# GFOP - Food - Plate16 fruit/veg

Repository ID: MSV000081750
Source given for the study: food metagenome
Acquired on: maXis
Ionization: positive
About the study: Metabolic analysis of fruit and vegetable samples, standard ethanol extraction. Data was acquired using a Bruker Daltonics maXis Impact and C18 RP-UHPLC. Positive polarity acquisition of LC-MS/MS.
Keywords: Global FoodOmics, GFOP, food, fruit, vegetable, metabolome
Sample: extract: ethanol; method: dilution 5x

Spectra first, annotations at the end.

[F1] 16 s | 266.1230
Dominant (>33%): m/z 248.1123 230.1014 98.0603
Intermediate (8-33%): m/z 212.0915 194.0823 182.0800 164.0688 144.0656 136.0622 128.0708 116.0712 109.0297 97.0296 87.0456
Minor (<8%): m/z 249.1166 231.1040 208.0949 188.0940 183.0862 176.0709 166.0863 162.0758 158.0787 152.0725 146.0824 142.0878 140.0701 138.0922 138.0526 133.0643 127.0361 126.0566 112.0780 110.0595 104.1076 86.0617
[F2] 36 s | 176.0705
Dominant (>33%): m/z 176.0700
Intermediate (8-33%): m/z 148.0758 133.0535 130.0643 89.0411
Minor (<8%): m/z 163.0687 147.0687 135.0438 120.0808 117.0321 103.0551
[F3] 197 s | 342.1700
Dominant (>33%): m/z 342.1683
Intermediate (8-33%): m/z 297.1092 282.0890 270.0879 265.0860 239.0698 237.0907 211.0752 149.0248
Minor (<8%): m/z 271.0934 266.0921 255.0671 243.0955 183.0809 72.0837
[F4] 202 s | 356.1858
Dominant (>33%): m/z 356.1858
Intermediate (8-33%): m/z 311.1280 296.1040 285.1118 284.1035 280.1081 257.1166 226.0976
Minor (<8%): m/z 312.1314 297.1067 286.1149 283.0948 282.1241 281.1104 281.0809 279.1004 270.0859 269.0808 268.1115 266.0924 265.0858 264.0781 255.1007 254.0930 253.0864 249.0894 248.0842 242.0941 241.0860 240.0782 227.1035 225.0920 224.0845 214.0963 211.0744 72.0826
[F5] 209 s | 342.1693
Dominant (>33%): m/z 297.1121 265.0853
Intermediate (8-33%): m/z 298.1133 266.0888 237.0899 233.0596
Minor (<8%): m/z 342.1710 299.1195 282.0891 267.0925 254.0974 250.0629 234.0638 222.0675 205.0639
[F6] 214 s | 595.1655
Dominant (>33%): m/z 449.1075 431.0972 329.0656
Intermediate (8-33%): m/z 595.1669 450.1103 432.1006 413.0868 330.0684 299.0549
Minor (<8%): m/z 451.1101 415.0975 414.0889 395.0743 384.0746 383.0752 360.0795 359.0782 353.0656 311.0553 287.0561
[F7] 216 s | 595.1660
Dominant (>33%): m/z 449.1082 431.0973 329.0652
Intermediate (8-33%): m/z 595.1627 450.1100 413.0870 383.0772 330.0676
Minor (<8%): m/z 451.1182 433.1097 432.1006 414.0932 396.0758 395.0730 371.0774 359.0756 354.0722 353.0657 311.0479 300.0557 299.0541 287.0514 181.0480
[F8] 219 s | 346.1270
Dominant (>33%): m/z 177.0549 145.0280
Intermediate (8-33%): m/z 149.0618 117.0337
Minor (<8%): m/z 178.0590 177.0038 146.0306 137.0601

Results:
F1 (266.1230): C10H20NO7+; most likely C10H19NO7 as [M+H]+. No structure assigned. Class: Carboxylic acids and derivatives.
Candidates for C10H19NO7 [M+H]+, with the chance of each: 1-[(3-carboxypropyl)amino]-1-deoxy-fructofuranose, O=C(O)CCCNCC1(O)OC(CO)C(O)C1O 0.30 | O=C(O)CCCNCC1(O)OCC(O)C(O)C1O 0.09 | O=C(O)CCCNC1C(O)OC(CO)C(O)C1O 0.06 | O=C(O)CCCNCC(=O)C(O)C(O)C(O)CO 0.04 | O=C(O)CCCNCC1OC(O)(CO)C(O)C1O 0.03 | something else 0.48
Peaks: 98.0603 C5H8NO+ loss of C5H12O6 | 104.1076 C5H14NO+ loss of C5H6O6 | 110.0595 C6H8NO+ loss of C4H12O6 | 116.0712 C5H10NO2+ loss of C5H10O5 | 128.0708 C6H10NO2+ loss of C4H10O5 | 133.0643 C9H9O+ loss of CH11NO6 | 138.0922 C8H12NO+ loss of C2H8O6 | 140.0701 C7H10NO2+ loss of C3H10O5 | 144.0656 C6H10NO3+ loss of C4H10O4 | 166.0863 C9H12NO2+ loss of CH8O5 | 176.0709 C10H10NO2+ loss of H10O5 | 212.0915 C10H14NO4+ loss of 3 H2O | 230.1014 C10H16NO5+ loss of 2 H2O | 248.1123 C10H18NO6+ loss of H2O
F2 (176.0705): C10H10NO2+; most likely C10H9NO2 as [M+H]+. No structure assigned.
Peaks: 103.0551 C8H7+ loss of C2H3NO2 | 120.0808 C8H10N+ loss of C2O2 | 130.0643 C9H8N+ loss of CH2O2 | 135.0438 C8H7O2+ loss of C2H3N | 147.0687 C9H9NO+• | 148.0758 C9H10NO+ loss of CO | 176.0700 C10H10NO2+ (precursor)
F3 (342.1700): Composition C20H24NO4+; not identified further.
Peaks: 183.0809 C13H11O+ loss of C7H13NO3 | 211.0752 C14H11O2+ loss of C6H13NO2 | 237.0907 C16H13O2+ loss of C4H11NO2 | 239.0698 C15H11O3+ loss of C5H13NO | 265.0860 C17H13O3+ loss of C3H11NO | 270.0879 C16H14O4+• | 282.0890 C17H14O4+• | 342.1683 C20H24NO4+ (precursor)
F4 (356.1858): Composition C21H26NO4+; not identified further.
Peaks: 211.0744 C14H11O2+ loss of C7H15NO2 | 225.0920 C15H13O2+ loss of C6H13NO2 | 240.0782 C15H12O3+• | 241.0860 C15H13O3+ loss of C6H13NO | 242.0941 C15H14O3+• | 253.0864 C16H13O3+ loss of C5H13NO | 255.1007 C16H15O3+ loss of C5H11NO | 257.1166 C16H17O3+ loss of C5H9NO | 268.1115 C20H14N+ loss of CH12O4 | 269.0808 C16H13O4+ loss of C5H13N | 279.1004 C18H15O3+ loss of C3H11NO | 280.1081 C18H16O3+• | 284.1035 C17H16O4+• | 285.1118 C17H17O4+ loss of C4H9N | 296.1040 C18H16O4+• | 311.1280 C19H19O4+ loss of C2H7N | 356.1858 C21H26NO4+ (precursor)
F5 (342.1693): C20H24NO4+; most likely C20H24NO4 as [M]+. No structure assigned. Class: Aporphines.
Candidates, with the chance of each: Magnoflorine, COc1cc2c3c(c1[O-])-c1c(ccc(OC)c1O)CC3[N+](C)(C)CC2 as [M+H]+ 0.19 | COc1cc2c(cc1O)CC1c3c(cc(O)c(OC)c3-2)CC[N+]1(C)C as [M]+ 0.04 | CCN1CCc2cc(OC)c(O)c3c2C1Cc1cc(O)c(OC)cc1-3 as [M+H]+ 0.04 | CCN1CCc2cc(O)c(OC)c3c2C1Cc1cc(O)c(OC)cc1-3 as [M+H]+ 0.03 | COc1cc2c(cc1O)-c1c(O)c(OC)cc3c1C(C2)[N+](C)(C)CC3 as [M]+ (in silico) 0.03 | something else 0.67
Peaks: 237.0899 C16H13O2+ loss of C4H11NO2 | 265.0853 C17H13O3+ loss of C3H11NO | 297.1121 C18H17O4+ loss of C2H7N | 342.1710 C20H24NO4+ (precursor)
F6 (595.1655): Composition C27H31O15+; not identified further.
Peaks: 299.0549 C16H11O6+ | 329.0656 C17H13O7+ | 353.0656 C19H13O7+ | 383.0752 C20H15O8+ | 413.0868 C21H17O9+ loss of C6H14O6 | 431.0972 C21H19O10+ loss of C6H12O5 | 449.1075 C21H21O11+ loss of C6H10O4 | 595.1669 C27H31O15+ (precursor)
F7 (595.1660): Composition C27H31O15+; not identified further. Class: Flavonoids.
Peaks: 299.0541 C16H11O6+ | 329.0652 C17H13O7+ | 353.0657 C19H13O7+ | 359.0756 C18H15O8+ | 383.0772 C20H15O8+ | 413.0870 C21H17O9+ loss of C6H14O6 | 431.0973 C21H19O10+ loss of C6H12O5 | 449.1082 C21H21O11+ loss of C6H10O4 | 595.1627 C27H31O15+ (precursor)
F8 (346.1270): Unknown.
